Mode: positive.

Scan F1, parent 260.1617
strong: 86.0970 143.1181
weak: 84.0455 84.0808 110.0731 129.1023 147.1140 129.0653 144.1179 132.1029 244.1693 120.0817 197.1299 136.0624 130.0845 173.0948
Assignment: Likely formula C11H21N3O4 ([M+H]+, ion C11H22N3O4+). Likely class: Carboxylic acids and derivatives. Estimated probability 0.97. tR 75 s.
Assigned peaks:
84.0808 = C5H10N+
86.0970 = C5H12N+
129.0653 = C5H9N2O2+
129.1023 = C6H13N2O+
132.1029 = C6H14NO2+
143.1181 = C7H15N2O+
Possible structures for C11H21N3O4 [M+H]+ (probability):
Gly-Ile-Ala, CCC(C)C(NC(=O)CN)C(=O)NC(C)C(=O)O 0.09
Gly-Ala-Ile, CCC(C)C(NC(=O)C(C)NC(=O)CN)C(=O)O 0.06
Ala-Gly-Ile, CCC(C)C(NC(=O)CNC(=O)C(C)N)C(=O)O 0.04
Gly-Leu-Ala, CC(C)CC(NC(=O)CN)C(=O)NC(C)C(=O)O 0.03
not listed 0.78

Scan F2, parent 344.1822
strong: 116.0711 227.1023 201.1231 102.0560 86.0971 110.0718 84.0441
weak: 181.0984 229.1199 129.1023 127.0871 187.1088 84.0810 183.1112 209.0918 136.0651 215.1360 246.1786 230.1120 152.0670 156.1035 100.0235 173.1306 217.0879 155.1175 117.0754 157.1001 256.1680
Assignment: Likely formula C15H25N3O6 ([M+H]+, ion C15H26N3O6+). Estimated probability 0.98. tR 76 s.
Assigned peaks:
84.0441 = C4H6NO+
84.0810 = C5H10N+
86.0971 = C5H12N+
110.0718 = C5H8N3+
116.0711 = C5H10NO2+
127.0871 = C6H11N2O+
129.1023 = C6H13N2O+
152.0670 = C3H10N3O4+
201.1231 = C9H17N2O3+
209.0918 = C10H13N2O3+
227.1023 = C10H15N2O4+
229.1199 = C13H15N3O+•
Possible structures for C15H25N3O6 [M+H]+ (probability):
Glu-Val-Pro, CC(C)C(NC(=O)C(N)CCC(=O)O)C(=O)N1CCCC1C(=O)O 0.47
Val-Glu-Pro, CC(C)C(N)C(=O)NC(CCC(=O)O)C(=O)N1CCCC1C(=O)O 0.03
not listed 0.50

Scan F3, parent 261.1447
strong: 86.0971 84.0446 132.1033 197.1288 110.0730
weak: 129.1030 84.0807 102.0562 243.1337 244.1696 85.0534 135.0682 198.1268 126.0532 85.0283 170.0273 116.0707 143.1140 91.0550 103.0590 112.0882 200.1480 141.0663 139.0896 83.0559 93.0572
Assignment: Likely formula C11H20N2O5 ([M+H]+, ion C11H21N2O5+). Likely class: Carboxylic acids and derivatives. Estimated probability 0.95. tR 86 s.
Assigned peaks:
84.0446 = C4H6NO+
84.0807 = C5H10N+
85.0283 = C4H5O2+
86.0971 = C5H12N+
91.0550 = C7H7+
116.0707 = C5H10NO2+
129.1030 = C6H13N2O+
141.0663 = C6H9N2O2+
197.1288 = C10H17N2O2+
243.1337 = C11H19N2O4+
Possible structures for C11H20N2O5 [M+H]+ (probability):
Glu-Leu, CC(C)CC(NC(=O)C(N)CCC(=O)O)C(=O)O 0.50
glutamylisoleucine, CCC(C)C(NC(=O)C(N)CCC(=O)O)C(=O)O 0.04
not listed 0.46

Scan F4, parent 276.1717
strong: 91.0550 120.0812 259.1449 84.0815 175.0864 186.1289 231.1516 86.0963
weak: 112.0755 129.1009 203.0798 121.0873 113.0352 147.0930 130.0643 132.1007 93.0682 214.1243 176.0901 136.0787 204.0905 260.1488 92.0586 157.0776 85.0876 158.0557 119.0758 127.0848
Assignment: The ion is C15H22N3O2+. Likely class: Carboxylic acids and derivatives. Estimated probability 1.00. tR 87 s.
Assigned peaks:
84.0815 = C5H10N+
86.0963 = C5H12N+
91.0550 = C7H7+
112.0755 = C6H10NO+
113.0352 = C4H5N2O2+
120.0812 = C8H10N+
130.0643 = C9H8N+
175.0864 = C10H11N2O+
259.1449 = C15H19N2O2+
Possible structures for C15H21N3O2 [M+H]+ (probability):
3-(4-aminobutyl)-6-benzylpiperazine-2,5-dione, NCCCCC1NC(=O)C(Cc2ccccc2)NC1=O 0.41
not listed 0.59

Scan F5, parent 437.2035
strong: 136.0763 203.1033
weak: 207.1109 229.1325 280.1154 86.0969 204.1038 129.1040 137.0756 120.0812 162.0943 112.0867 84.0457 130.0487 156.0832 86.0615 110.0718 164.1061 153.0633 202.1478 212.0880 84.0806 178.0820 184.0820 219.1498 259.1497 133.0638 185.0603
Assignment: Likely formula C20H28N4O7 ([M+H]+, ion C20H29N4O7+). Likely class: Polypeptides. Estimated probability 0.94. tR 89 s.
Assigned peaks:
84.0806 = C5H10N+
86.0969 = C5H12N+
110.0718 = C5H8N3+
112.0867 = C5H10N3+
120.0812 = C8H10N+
136.0763 = C8H10NO+
164.1061 = C10H14NO+
178.0820 = C5H12N3O4+
203.1033 = C8H15N2O4+
212.0880 = C5H14N3O6+
229.1325 = C14H17N2O+
280.1154 = C9H18N3O7+

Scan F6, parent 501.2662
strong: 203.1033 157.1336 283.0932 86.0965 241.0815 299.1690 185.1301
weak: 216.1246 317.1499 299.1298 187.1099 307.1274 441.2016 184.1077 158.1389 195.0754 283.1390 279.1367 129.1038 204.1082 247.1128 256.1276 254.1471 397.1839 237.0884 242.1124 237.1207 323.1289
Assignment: Likely formula C21H36N6O8 ([M+H]+, ion C21H37N6O8+). Estimated probability 0.93. tR 91 s.
Assigned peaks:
86.0965 = C5H12N+
157.1336 = C8H17N2O+
184.1077 = C8H14N3O2+
187.1099 = C11H13N3+•
216.1246 = C11H14N5+
237.0884 = C12H9N6+
241.0815 = C10H13N2O5+
283.0932 = C12H15N2O6+
299.1298 = C7H19N6O7+

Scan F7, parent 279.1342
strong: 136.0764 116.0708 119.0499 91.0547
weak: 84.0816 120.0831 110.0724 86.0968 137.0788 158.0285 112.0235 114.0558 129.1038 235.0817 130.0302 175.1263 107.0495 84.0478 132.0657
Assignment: [M+H]+ of C14H18N2O4. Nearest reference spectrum tyrosyl-proline, NC(Cc1ccc(O)cc1)C(=O)N1CCCC1C(=O)O; the fit is partial, so an isomer is as likely. (Organic acids and derivatives / Carboxylic acids and derivatives). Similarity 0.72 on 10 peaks. tR 95 s.
Assigned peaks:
84.0816 = C5H10N+
86.0968 = C5H12N+
91.0547 = C7H7+
114.0558 = C5H8NO2+
116.0708 = C5H10NO2+
119.0499 = C8H7O+
136.0764 = C8H10NO+

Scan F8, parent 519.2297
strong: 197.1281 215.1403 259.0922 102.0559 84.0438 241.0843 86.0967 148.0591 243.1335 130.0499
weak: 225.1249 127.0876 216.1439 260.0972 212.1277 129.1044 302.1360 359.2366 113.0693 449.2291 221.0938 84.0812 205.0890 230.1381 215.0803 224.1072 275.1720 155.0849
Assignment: Likely formula C21H34N4O11 ([M+H]+, ion C21H35N4O11+). Likely class: Polypeptides. Estimated probability 0.92. tR 104 s.
Assigned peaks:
84.0438 = C4H6NO+
84.0812 = C5H10N+
86.0967 = C5H12N+
102.0559 = C4H8NO2+
130.0499 = C5H8NO3+
155.0849 = C12H11+
197.1281 = C10H17N2O2+
205.0890 = C15H11N+•
212.1277 = C11H18NO3+
215.0803 = C12H11N2O2+
221.0938 = C14H11N3+•
224.1072 = C15H14NO+
225.1249 = C14H15N3+•
230.1381 = C11H20NO4+
241.0843 = C13H11N3O2+•
243.1335 = C11H19N2O4+
259.0922 = C10H15N2O6+
275.1720 = C11H23N4O4+
Possible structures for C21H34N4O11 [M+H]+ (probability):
CC(C)CC(NC(=O)C(N)CCC(=O)O)C(=O)NC(CCC(=O)O)C(=O)NC(CCC(=O)O)C(=O)O (in silico) 0.09
CCC(C)C(NC(=O)C(N)CCC(=O)O)C(=O)NC(CCC(=O)O)C(=O)NC(CCC(=O)O)C(=O)O (in silico) 0.04
not listed 0.87

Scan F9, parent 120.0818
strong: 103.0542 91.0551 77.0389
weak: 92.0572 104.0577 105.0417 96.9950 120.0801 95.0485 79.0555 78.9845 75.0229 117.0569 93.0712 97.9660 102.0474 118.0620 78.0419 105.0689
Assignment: The ion is C8H10N+. Estimated probability 1.00. tR 107 s.
Assigned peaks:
77.0389 = C6H5+
91.0551 = C7H7+
103.0542 = C8H7+
120.0801 = precursor

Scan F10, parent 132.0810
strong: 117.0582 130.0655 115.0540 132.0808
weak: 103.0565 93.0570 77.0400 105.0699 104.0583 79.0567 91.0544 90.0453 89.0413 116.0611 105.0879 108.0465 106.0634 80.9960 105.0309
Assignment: The ion is C9H10N+. Estimated probability 1.00. tR 116 s.
Assigned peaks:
91.0544 = C7H7+
93.0570 = C6H7N+•
105.0699 = C8H9+
115.0540 = C9H7+
117.0582 = C8H7N+•
132.0808 = precursor

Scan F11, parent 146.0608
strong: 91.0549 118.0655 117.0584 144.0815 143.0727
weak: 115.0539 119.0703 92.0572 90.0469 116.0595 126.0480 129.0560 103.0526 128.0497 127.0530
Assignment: The ion is C9H8NO+. Estimated probability 1.00. tR 117 s.
Assigned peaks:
91.0549 = C7H7+
118.0655 = C8H8N+

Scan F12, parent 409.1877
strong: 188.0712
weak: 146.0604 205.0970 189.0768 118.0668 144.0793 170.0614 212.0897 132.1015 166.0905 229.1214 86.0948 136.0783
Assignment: The ion is C22H25N4O4+. Likely class: Indoles and derivatives. Estimated probability 0.99. tR 118 s.
Assigned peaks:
146.0604 = C9H8NO+
188.0712 = C11H10NO2+
205.0970 = C11H13N2O2+
Possible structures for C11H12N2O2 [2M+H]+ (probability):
Tryptophan, NC(Cc1c[nH]c2ccccc12)C(=O)O 0.30
not listed 0.70

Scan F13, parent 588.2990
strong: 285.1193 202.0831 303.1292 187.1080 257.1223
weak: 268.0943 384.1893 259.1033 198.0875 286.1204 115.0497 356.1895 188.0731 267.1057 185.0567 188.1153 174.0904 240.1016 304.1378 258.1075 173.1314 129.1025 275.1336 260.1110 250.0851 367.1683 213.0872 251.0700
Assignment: Likely formula C24H41N7O10 ([M+H]+, ion C24H42N7O10+). Likely class: Carboxylic acids and derivatives. Estimated probability 0.94. tR 123 s.
Assigned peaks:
115.0497 = C4H7N2O2+
129.1025 = C6H13N2O+
173.1314 = C13H17+
174.0904 = C11H12NO+
187.1080 = C8H15N2O3+
198.0875 = C8H12N3O3+
240.1016 = C15H14NO2+
251.0700 = C16H11O3+
257.1223 = C9H21O8+
258.1075 = C10H16N3O5+
260.1110 = C7H14N7O4+
267.1057 = C6H15N6O6+

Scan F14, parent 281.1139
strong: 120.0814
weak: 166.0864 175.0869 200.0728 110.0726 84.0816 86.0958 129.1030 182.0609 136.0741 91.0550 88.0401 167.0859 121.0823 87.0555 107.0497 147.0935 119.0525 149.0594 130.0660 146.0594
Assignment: Asp-Phe, NC(CC(=O)O)C(=O)NC(Cc1ccccc1)C(=O)O or a close isomer (C13H16N2O5, [M+H]+). Estimated probability 0.93. tR 124 s.
Assigned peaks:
84.0816 = C5H10N+
86.0958 = C5H12N+
87.0555 = C3H7N2O+
88.0401 = C3H6NO2+
91.0550 = C7H7+
120.0814 = C8H10N+
129.1030 = C6H13N2O+
166.0864 = C9H12NO2+
175.0869 = C10H11N2O+
182.0609 = C12H8NO+
Possible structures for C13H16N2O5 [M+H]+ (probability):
Asp-Phe, NC(CC(=O)O)C(=O)NC(Cc1ccccc1)C(=O)O 0.93
not listed 0.07

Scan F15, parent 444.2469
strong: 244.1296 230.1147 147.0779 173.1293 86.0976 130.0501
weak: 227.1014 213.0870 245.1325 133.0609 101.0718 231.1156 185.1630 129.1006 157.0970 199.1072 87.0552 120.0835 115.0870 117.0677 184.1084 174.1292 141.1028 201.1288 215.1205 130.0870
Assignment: Likely formula C19H33N5O7 ([M+H]+, ion C19H34N5O7+). Estimated probability 0.93. tR 130 s.
Assigned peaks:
87.0552 = C3H7N2O+
101.0718 = C4H9N2O+
130.0501 = C5H8NO3+
133.0609 = C4H9N2O3+
157.0970 = C7H13N2O2+
173.1293 = C8H17N2O2+
199.1072 = C9H15N2O3+
213.0870 = C9H13N2O4+
244.1296 = C10H18N3O4+

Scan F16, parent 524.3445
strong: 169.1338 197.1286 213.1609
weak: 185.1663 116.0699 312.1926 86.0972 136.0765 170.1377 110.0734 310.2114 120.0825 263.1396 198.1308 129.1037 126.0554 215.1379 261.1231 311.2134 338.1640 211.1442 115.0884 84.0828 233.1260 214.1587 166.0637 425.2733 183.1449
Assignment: Likely formula C26H45N5O6 ([M+H]+, ion C26H46N5O6+). Estimated probability 0.95. tR 160 s.
Assigned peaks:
86.0972 = C5H12N+
116.0699 = C5H10NO2+
126.0554 = C6H8NO2+
136.0765 = C8H10NO+
169.1338 = C9H17N2O+
197.1286 = C10H17N2O2+
211.1442 = C11H19N2O2+
213.1609 = C11H21N2O2+
261.1231 = C14H17N2O3+
263.1396 = C14H19N2O3+
310.2114 = C16H28N3O3+
312.1926 = C15H26N3O4+
Possible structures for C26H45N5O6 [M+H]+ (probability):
CC(C)CC(NC(=O)C(N)C(C)C)C(=O)N1CCCC1C(=O)NC(C(=O)N1CCCC1C(=O)O)C(C)C 0.45
CCC(C)C(NC(=O)C(N)C(C)C)C(=O)N1CCCC1C(=O)NC(C(=O)N1CCCC1C(=O)O)C(C)C (in silico) 0.05
not listed 0.50

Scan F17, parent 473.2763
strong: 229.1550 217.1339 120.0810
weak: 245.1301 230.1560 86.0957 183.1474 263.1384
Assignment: Likely formula C25H36N4O5 ([M+H]+, ion C25H37N4O5+). Likely class: Polypeptides. Estimated probability 0.96. tR 167 s.
Assigned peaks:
86.0957 = C5H12N+
120.0810 = C8H10N+
217.1339 = C13H17N2O+
229.1550 = C11H21N2O3+
Possible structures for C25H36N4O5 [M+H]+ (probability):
CCC(C)C(NC(=O)C1CCCN1C(=O)C(Cc1ccccc1)NC(=O)C1CCCN1)C(=O)O (in silico) 0.19
CC(C)CC(NC(=O)C1CCCN1C(=O)C(Cc1ccccc1)NC(=O)C1CCCN1)C(=O)O (in silico) 0.03
not listed 0.78

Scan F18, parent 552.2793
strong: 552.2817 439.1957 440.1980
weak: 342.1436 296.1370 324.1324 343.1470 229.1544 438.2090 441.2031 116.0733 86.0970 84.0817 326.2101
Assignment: Likely formula C27H39N5O6 ([M+Na]+, ion C27H39N5NaO6+). Estimated probability 0.97. tR 170 s.
Assigned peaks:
229.1544 = C11H21N2O3+
438.2090 = C21H29N5NaO4+
Possible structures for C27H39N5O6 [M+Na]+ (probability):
CCC(C)C(NC(=O)C1CCCN1C(=O)C(Cc1ccccc1)NC(=O)C1CCCN1C(=O)CN)C(=O)O 0.48
CC(C)CC(NC(=O)C1CCCN1C(=O)C(Cc1ccccc1)NC(=O)C1CCCN1C(=O)CN)C(=O)O 0.11
not listed 0.41

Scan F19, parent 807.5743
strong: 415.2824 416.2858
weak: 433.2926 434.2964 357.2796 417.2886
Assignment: The ion is C48H80NaO8+. Estimated probability 1.00. tR 351 s.
Assigned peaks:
357.2796 = C24H37O2+

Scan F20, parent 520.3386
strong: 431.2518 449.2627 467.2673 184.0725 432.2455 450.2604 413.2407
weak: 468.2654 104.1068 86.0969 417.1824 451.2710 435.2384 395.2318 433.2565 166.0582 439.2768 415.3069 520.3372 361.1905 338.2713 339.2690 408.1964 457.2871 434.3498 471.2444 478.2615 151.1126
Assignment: [M+H]+ of LPC 18:2, C26H50NO7P (rule-based lipid annotation). tR 359 s.
Assigned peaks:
86.0969 = C5H12N+
104.1068 = C5H14NO+
151.1126 = C10H15O+
184.0725 = C5H15NO4P+
339.2690 = C24H35O+
450.2604 = C21H41NO7P+
520.3372 = precursor

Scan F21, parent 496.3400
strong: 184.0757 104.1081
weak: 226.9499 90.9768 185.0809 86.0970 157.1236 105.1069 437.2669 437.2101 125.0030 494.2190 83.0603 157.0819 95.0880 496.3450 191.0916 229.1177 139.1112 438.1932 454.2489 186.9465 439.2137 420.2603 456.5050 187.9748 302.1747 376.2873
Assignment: The ion is C24H51NO7P+. Likely class: Glycerophospholipids. Estimated probability 1.00. tR 371 s.
Assigned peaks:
86.0970 = C5H12N+
139.1112 = C9H15O+
184.0757 = C12H10NO+
437.2669 = C21H42O7P+
496.3450 = precursor

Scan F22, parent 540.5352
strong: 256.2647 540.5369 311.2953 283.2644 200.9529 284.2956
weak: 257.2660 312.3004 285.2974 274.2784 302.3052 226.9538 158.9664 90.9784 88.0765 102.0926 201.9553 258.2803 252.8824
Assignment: The ion is C34H70NO3+. Estimated probability 0.99. tR 411 s.
Assigned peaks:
88.0765 = C4H10NO+
256.2647 = C16H34NO+
283.2644 = C18H35O2+
284.2956 = C18H38NO+
302.3052 = C18H40NO2+
311.2953 = C20H39O2+
540.5369 = precursor

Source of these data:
Acquired on: maXis
Study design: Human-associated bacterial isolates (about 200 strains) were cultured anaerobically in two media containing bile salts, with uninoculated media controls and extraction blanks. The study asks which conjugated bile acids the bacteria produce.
Run type: medium control
Strain: Oribacterium sinus F0268
Time: 72 h anaerobic incubation
Extract: methanol
Medium: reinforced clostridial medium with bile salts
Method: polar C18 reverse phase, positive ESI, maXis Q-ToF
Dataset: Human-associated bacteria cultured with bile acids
